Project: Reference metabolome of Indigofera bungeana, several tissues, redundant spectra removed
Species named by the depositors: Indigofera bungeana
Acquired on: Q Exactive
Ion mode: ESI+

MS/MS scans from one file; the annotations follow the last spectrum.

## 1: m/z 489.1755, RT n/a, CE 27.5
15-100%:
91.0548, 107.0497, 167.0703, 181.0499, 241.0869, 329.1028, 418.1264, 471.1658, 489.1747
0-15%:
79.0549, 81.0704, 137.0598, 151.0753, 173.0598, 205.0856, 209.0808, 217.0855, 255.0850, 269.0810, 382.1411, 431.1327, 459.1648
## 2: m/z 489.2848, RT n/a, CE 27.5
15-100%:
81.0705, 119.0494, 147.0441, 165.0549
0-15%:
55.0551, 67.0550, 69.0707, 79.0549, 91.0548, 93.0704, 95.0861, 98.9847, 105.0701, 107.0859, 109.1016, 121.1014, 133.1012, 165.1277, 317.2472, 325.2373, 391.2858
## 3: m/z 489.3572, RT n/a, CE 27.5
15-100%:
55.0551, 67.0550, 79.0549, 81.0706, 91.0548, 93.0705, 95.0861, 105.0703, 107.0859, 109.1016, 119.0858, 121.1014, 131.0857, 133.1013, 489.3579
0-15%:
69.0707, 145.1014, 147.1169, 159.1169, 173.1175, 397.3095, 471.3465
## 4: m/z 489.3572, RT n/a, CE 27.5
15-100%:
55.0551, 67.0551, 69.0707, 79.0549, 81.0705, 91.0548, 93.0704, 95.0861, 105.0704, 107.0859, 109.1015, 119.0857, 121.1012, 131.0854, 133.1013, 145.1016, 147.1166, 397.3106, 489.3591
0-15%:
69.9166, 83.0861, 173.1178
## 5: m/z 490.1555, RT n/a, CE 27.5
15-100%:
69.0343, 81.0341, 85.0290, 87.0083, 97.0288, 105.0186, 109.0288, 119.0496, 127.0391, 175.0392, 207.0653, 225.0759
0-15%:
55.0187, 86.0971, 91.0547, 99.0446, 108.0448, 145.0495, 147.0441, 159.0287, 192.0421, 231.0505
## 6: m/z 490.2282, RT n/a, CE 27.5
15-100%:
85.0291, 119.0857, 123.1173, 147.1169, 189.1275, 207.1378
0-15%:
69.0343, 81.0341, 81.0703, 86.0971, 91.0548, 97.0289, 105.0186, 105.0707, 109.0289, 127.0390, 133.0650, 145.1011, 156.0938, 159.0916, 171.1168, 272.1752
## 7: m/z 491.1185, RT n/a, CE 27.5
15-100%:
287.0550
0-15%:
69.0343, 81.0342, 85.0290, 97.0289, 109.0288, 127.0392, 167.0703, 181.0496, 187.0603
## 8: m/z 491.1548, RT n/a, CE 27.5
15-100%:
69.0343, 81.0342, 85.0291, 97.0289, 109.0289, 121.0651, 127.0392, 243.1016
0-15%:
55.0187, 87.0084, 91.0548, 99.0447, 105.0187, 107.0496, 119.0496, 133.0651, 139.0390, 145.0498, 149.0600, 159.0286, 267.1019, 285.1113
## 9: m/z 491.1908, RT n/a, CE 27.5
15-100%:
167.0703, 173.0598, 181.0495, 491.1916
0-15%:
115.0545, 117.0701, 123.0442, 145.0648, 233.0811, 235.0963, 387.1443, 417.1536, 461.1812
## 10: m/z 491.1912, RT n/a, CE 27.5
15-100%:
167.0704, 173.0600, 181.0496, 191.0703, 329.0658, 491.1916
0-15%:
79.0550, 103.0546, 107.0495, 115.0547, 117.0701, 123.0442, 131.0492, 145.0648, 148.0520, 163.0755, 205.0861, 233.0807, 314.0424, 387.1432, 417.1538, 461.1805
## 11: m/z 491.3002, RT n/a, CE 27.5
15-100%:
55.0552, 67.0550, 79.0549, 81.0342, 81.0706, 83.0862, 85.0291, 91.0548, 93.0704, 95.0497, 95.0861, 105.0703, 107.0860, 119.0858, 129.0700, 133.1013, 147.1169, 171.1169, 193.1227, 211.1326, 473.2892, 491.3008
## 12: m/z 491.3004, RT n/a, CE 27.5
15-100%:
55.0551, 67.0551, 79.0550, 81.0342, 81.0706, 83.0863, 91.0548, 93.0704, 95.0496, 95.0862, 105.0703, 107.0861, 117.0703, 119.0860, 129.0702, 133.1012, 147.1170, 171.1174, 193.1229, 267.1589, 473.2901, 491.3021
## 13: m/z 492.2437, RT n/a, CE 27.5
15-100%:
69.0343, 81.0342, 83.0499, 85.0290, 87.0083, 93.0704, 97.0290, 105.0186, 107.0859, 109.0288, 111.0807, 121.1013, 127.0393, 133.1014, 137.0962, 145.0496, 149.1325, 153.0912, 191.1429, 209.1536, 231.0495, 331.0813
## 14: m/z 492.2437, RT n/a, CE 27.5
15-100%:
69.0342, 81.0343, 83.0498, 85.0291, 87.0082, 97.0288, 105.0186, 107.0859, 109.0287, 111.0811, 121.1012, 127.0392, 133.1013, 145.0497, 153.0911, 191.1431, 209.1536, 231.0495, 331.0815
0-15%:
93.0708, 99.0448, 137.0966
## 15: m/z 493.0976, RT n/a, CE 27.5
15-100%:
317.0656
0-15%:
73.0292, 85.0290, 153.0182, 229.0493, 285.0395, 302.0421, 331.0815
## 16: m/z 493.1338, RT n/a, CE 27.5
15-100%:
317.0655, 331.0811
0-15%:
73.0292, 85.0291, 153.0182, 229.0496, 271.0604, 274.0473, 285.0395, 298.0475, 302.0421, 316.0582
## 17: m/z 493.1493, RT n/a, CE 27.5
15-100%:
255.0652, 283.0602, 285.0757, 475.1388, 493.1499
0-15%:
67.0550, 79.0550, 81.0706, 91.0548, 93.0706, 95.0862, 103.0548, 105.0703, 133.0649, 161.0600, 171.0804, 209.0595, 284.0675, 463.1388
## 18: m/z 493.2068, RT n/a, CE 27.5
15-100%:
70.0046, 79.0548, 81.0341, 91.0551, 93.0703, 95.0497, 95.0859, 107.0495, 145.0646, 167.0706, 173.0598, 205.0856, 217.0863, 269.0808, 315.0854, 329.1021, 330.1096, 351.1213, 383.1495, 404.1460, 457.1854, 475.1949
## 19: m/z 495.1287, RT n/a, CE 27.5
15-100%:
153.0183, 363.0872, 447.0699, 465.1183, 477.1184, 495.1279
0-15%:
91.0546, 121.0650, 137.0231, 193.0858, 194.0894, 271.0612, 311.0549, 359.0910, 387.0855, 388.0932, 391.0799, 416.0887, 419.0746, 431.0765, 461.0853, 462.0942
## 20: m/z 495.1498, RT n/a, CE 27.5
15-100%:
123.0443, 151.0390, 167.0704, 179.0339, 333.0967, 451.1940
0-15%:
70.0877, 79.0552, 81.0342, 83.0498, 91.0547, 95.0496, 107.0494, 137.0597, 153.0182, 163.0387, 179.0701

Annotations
1 (489.1755): Composition C25H29O10+; not identified further.
Peak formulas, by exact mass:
79.0549 C6H7+
81.0704 C6H9+
91.0548 C7H7+
107.0497 C7H7O+
137.0598 C8H9O2+
151.0753 C9H11O2+
167.0703 C9H11O3+
173.0598 C11H9O2+
181.0499 C9H9O4+
205.0856 C12H13O3+
209.0808 C11H13O4+
217.0855 C13H13O3+
241.0869 C15H13O3+
269.0810 C16H13O4+
329.1028 C18H17O6+
382.1411 C22H22O6+•
418.1264 C21H22O9+•
431.1327 C22H23O9+
459.1648 C24H27O9+
471.1658 C25H27O9+
489.1747 C25H29O10+ (precursor)
2 (489.2848): Composition C28H41O7+; not identified further.
Peak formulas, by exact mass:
55.0551 C4H7+
67.0550 C5H7+
69.0707 C5H9+
79.0549 C6H7+
81.0705 C6H9+
91.0548 C7H7+
93.0704 C7H9+
95.0861 C7H11+
105.0701 C8H9+
107.0859 C8H11+
109.1016 C8H13+
119.0494 C8H7O+
121.1014 C9H13+
133.1012 C10H13+
147.0441 C9H7O2+
165.0549 C9H9O3+
165.1277 C11H17O+
317.2472 C21H33O2+
325.2373 C19H33O4+
3 (489.3572): Composition C30H49O5+; not identified further.
Peak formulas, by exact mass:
55.0551 C4H7+
67.0550 C5H7+
69.0707 C5H9+
79.0549 C6H7+
81.0706 C6H9+
91.0548 C7H7+
93.0705 C7H9+
95.0861 C7H11+
105.0703 C8H9+
107.0859 C8H11+
109.1016 C8H13+
119.0858 C9H11+
121.1014 C9H13+
131.0857 C10H11+
133.1013 C10H13+
145.1014 C11H13+
147.1169 C11H15+
159.1169 C12H15+
173.1175 C9H17O3+
397.3095 C27H41O2+
471.3465 C30H47O4+
489.3579 C30H49O5+ (precursor)
4 (489.3572): Composition C30H49O5+; not identified further.
Peak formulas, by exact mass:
55.0551 C4H7+
67.0551 C5H7+
69.0707 C5H9+
79.0549 C6H7+
81.0705 C6H9+
83.0861 C6H11+
91.0548 C7H7+
93.0704 C7H9+
95.0861 C7H11+
105.0704 C8H9+
107.0859 C8H11+
109.1015 C8H13+
119.0857 C9H11+
121.1012 C9H13+
131.0854 C10H11+
133.1013 C10H13+
145.1016 C11H13+
147.1166 C11H15+
173.1178 C9H17O3+
397.3106 C27H41O2+
489.3591 C30H49O5+ (precursor)
5 (490.1555): Ion C20H28NO13+, likely [M+NH4]+ of C20H24O13; structure open.
Candidates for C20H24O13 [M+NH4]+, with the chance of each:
COc1cc(C=CC(=O)O)cc(OC)c1OC1OC(COC(=O)CC(=O)O)C(O)C(O)C1O (in silico): 0.12
none of these: 0.88
Peak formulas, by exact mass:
55.0187 C3H3O+
69.0343 C4H5O+
81.0341 C5H5O+
85.0290 C4H5O2+
87.0083 C3H3O3+
91.0547 C7H7+
97.0288 C5H5O2+
99.0446 C5H7O2+
105.0186 C3H5O4+
109.0288 C6H5O2+
119.0496 C8H7O+
127.0391 C6H7O3+
145.0495 C6H9O4+
147.0441 C9H7O2+
159.0287 C6H7O5+
175.0392 C10H7O3+
207.0653 C11H11O4+
225.0759 C11H13O5+
231.0505 C9H11O7+
6 (490.2282): Ion C22H36NO11+, likely [M+NH4]+ of C22H32O11; structure open.
Peak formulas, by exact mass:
69.0343 C4H5O+
81.0341 C5H5O+
81.0703 C6H9+
85.0291 C4H5O2+
91.0548 C7H7+
97.0289 C5H5O2+
105.0186 C3H5O4+
105.0707 C8H9+
109.0289 C6H5O2+
119.0857 C9H11+
123.1173 C9H15+
127.0390 C6H7O3+
133.0650 C9H9O+
145.1011 C11H13+
147.1169 C11H15+
171.1168 C13H15+
189.1275 C13H17O+
207.1378 C13H19O2+
7 (491.1185): Level 3: C23H22O12 | [M+H]+ | kaempferol-O-acetylhexoside or isomer | CC(=O)OCC1OC(Oc2c(-c3ccc(O)cc3)oc3cc(O)cc(O)c3c2=O)C(O)C(O)C1O. Compound class: Phenylpropanoids and polyketides / Flavonoids.
Peak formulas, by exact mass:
109.0288 C6H5O2+
127.0392 C6H7O3+
187.0603 C8H11O5+
287.0550 C15H11O6+
8 (491.1548): Ion C24H27O11+, likely [M+H]+ of C24H26O11; structure open.
Peak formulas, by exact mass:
55.0187 C3H3O+
69.0343 C4H5O+
81.0342 C5H5O+
85.0291 C4H5O2+
87.0084 C3H3O3+
91.0548 C7H7+
97.0289 C5H5O2+
99.0447 C5H7O2+
105.0187 C3H5O4+
107.0496 C7H7O+
109.0289 C6H5O2+
119.0496 C8H7O+
121.0651 C8H9O+
127.0392 C6H7O3+
133.0651 C9H9O+
139.0390 C7H7O3+
145.0498 C6H9O4+
149.0600 C9H9O2+
159.0286 C6H7O5+
243.1016 C15H15O3+
267.1019 C17H15O3+
285.1113 C17H17O4+
9 (491.1908): Composition C25H31O10+; not identified further.
Peak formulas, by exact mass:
115.0545 C9H7+
117.0701 C9H9+
123.0442 C7H7O2+
145.0648 C10H9O+
167.0703 C9H11O3+
173.0598 C11H9O2+
181.0495 C9H9O4+
233.0811 C13H13O4+
235.0963 C13H15O4+
387.1443 C21H23O7+
417.1536 C22H25O8+
461.1812 C24H29O9+
491.1916 C25H31O10+ (precursor)
10 (491.1912): Composition C25H31O10+; not identified further.
Peak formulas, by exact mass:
79.0550 C6H7+
103.0546 C8H7+
107.0495 C7H7O+
115.0547 C9H7+
117.0701 C9H9+
123.0442 C7H7O2+
131.0492 C9H7O+
145.0648 C10H9O+
163.0755 C10H11O2+
167.0704 C9H11O3+
173.0600 C11H9O2+
181.0496 C9H9O4+
191.0703 C11H11O3+
205.0861 C12H13O3+
233.0807 C13H13O4+
329.0658 C17H13O7+
387.1432 C21H23O7+
417.1538 C22H25O8+
461.1805 C24H29O9+
491.1916 C25H31O10+ (precursor)
11 (491.3002): Composition C28H43O7+; not identified further.
Peak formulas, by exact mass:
55.0552 C4H7+
67.0550 C5H7+
79.0549 C6H7+
81.0342 C5H5O+
81.0706 C6H9+
83.0862 C6H11+
85.0291 C4H5O2+
91.0548 C7H7+
93.0704 C7H9+
95.0497 C6H7O+
95.0861 C7H11+
105.0703 C8H9+
107.0860 C8H11+
119.0858 C9H11+
129.0700 C10H9+
133.1013 C10H13+
147.1169 C11H15+
171.1169 C13H15+
193.1227 C12H17O2+
211.1326 C12H19O3+
473.2892 C28H41O6+
491.3008 C28H43O7+ (precursor)
12 (491.3004): Composition C28H43O7+; not identified further.
Peak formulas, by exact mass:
55.0551 C4H7+
67.0551 C5H7+
79.0550 C6H7+
81.0342 C5H5O+
81.0706 C6H9+
83.0863 C6H11+
91.0548 C7H7+
93.0704 C7H9+
95.0496 C6H7O+
95.0862 C7H11+
105.0703 C8H9+
107.0861 C8H11+
117.0703 C9H9+
119.0860 C9H11+
129.0702 C10H9+
133.1012 C10H13+
147.1170 C11H15+
171.1174 C13H15+
193.1229 C12H17O2+
267.1589 C15H23O4+
473.2901 C28H41O6+
491.3021 C28H43O7+ (precursor)
13 (492.2437): Ion C22H38NO11+, likely [M+NH4]+ of C22H34O11; structure open.
Peak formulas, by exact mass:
69.0343 C4H5O+
81.0342 C5H5O+
83.0499 C5H7O+
85.0290 C4H5O2+
87.0083 C3H3O3+
93.0704 C7H9+
97.0290 C5H5O2+
105.0186 C3H5O4+
107.0859 C8H11+
109.0288 C6H5O2+
111.0807 C7H11O+
121.1013 C9H13+
127.0393 C6H7O3+
133.1014 C10H13+
137.0962 C9H13O+
145.0496 C6H9O4+
149.1325 C11H17+
153.0912 C9H13O2+
191.1429 C13H19O+
209.1536 C13H21O2+
231.0495 C9H11O7+
14 (492.2437): Ion C22H38NO11+, likely [M+NH4]+ of C22H34O11; structure open.
Peak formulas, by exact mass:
69.0342 C4H5O+
81.0343 C5H5O+
83.0498 C5H7O+
85.0291 C4H5O2+
87.0082 C3H3O3+
93.0708 C7H9+
97.0288 C5H5O2+
99.0448 C5H7O2+
105.0186 C3H5O4+
107.0859 C8H11+
109.0287 C6H5O2+
111.0811 C7H11O+
121.1012 C9H13+
127.0392 C6H7O3+
133.1013 C10H13+
137.0966 C9H13O+
145.0497 C6H9O4+
153.0911 C9H13O2+
191.1431 C13H19O+
209.1536 C13H21O2+
231.0495 C9H11O7+
15 (493.0976): Ion C22H21O13+, likely [M+H]+ of C22H20O13; structure open. Likely class: Flavonoids.
Peak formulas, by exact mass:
73.0292 C3H5O2+
85.0290 C4H5O2+
153.0182 C7H5O4+
229.0493 C13H9O4+
285.0395 C15H9O6+
302.0421 C15H10O7+•
317.0656 C16H13O7+
331.0815 C17H15O7+
16 (493.1338): Composition C23H25O12+; not identified further.
Peak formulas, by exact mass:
73.0292 C3H5O2+
85.0291 C4H5O2+
153.0182 C7H5O4+
229.0496 C13H9O4+
271.0604 C15H11O5+
285.0395 C15H9O6+
302.0421 C15H10O7+•
317.0655 C16H13O7+
331.0811 C17H15O7+
17 (493.1493): Composition C27H25O9+; not identified further.
Peak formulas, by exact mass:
67.0550 C5H7+
79.0550 C6H7+
81.0706 C6H9+
91.0548 C7H7+
93.0706 C7H9+
95.0862 C7H11+
103.0548 C8H7+
105.0703 C8H9+
133.0649 C9H9O+
161.0600 C10H9O2+
171.0804 C12H11O+
209.0595 C14H9O2+
255.0652 C15H11O4+
283.0602 C16H11O5+
284.0675 C16H12O5+•
285.0757 C16H13O5+
463.1388 C26H23O8+
475.1388 C27H23O8+
493.1499 C27H25O9+ (precursor)
18 (493.2068): Ion C25H33O10+, likely [M+H]+ of C25H32O10; structure open. Likely class: Furanoid lignans.
Peak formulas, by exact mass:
79.0548 C6H7+
81.0341 C5H5O+
91.0551 C7H7+
93.0703 C7H9+
95.0497 C6H7O+
95.0859 C7H11+
107.0495 C7H7O+
145.0646 C10H9O+
167.0706 C9H11O3+
173.0598 C11H9O2+
205.0856 C12H13O3+
217.0863 C13H13O3+
269.0808 C16H13O4+
329.1021 C18H17O6+
330.1096 C18H18O6+•
383.1495 C22H23O6+
404.1460 C21H24O8+•
457.1854 C25H29O8+
19 (495.1287): Ion C26H23O10+, likely [M+H]+ of C26H22O10; structure open.
Peak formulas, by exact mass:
91.0546 C7H7+
121.0650 C8H9O+
137.0231 C7H5O3+
153.0183 C7H5O4+
193.0858 C11H13O3+
311.0549 C17H11O6+
359.0910 C22H15O5+
363.0872 C21H15O6+
387.0855 C23H15O6+
431.0765 C24H15O8+
447.0699 C24H15O9+
465.1183 C25H21O9+
477.1184 C26H21O9+
495.1279 C26H23O10+ (precursor)
20 (495.1498): Composition C23H27O12+; not identified further.
Peak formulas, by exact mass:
79.0552 C6H7+
81.0342 C5H5O+
83.0498 C5H7O+
91.0547 C7H7+
95.0496 C6H7O+
107.0494 C7H7O+
123.0443 C7H7O2+
137.0597 C8H9O2+
151.0390 C8H7O3+
153.0182 C7H5O4+
163.0387 C9H7O3+
167.0704 C9H11O3+
179.0339 C9H7O4+
179.0701 C10H11O3+
333.0967 C17H17O7+
